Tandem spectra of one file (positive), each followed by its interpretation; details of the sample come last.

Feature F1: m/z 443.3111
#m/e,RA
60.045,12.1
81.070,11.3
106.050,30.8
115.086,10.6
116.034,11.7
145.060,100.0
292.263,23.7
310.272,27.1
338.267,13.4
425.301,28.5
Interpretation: Main product ions: 425.301 C23H41N2O5+, 292.263 C19H34NO+, 145.060 C5H9N2O3+, 106.050 C3H8NO3+. C23H43N2O6+; most likely C23H42N2O6 as [M+H]+. No structure assigned. Class: Carboxylic acids and derivatives. Observed at 6.3 min.

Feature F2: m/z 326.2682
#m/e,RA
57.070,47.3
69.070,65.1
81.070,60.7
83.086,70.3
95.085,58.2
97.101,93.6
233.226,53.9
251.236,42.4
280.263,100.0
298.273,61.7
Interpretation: Fragments: 280.263 C18H34NO+, 97.101 C7H13+, 83.086 C6H11+. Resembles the [M+H]+ spectrum of FA 18:2 amide of glycine (m/z 338.2690); the precursor differs by -C. Ion C19H36NO3+, neutral C19H35NO3. The link is tentative. Observed at 6.3 min.

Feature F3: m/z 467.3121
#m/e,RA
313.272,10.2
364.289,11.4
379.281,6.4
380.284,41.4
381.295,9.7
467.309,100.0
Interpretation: No confident match or formula. Observed at 6.6 min.

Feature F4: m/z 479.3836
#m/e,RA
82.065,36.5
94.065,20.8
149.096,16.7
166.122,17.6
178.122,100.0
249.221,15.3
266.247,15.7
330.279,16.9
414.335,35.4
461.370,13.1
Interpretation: Ion formula C28H51N2O4+; adduct and structure open. Observed at 6.7 min.

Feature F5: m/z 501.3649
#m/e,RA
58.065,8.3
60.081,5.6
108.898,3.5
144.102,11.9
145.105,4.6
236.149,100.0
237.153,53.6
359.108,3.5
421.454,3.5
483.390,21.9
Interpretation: Ion formula C28H50N2NaO4+; adduct and structure open. This ion alone may not settle the call. Observed at 6.7 min.

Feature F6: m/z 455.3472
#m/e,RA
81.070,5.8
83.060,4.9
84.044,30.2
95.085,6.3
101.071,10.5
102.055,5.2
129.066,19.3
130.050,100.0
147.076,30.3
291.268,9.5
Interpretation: C25H47N2O5+; most likely C25H46N2O5 as [M+H]+. No structure assigned. Observed at 6.9 min.

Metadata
Source given for the study: environmental samples
Acquired on: Q Exactive
Preparation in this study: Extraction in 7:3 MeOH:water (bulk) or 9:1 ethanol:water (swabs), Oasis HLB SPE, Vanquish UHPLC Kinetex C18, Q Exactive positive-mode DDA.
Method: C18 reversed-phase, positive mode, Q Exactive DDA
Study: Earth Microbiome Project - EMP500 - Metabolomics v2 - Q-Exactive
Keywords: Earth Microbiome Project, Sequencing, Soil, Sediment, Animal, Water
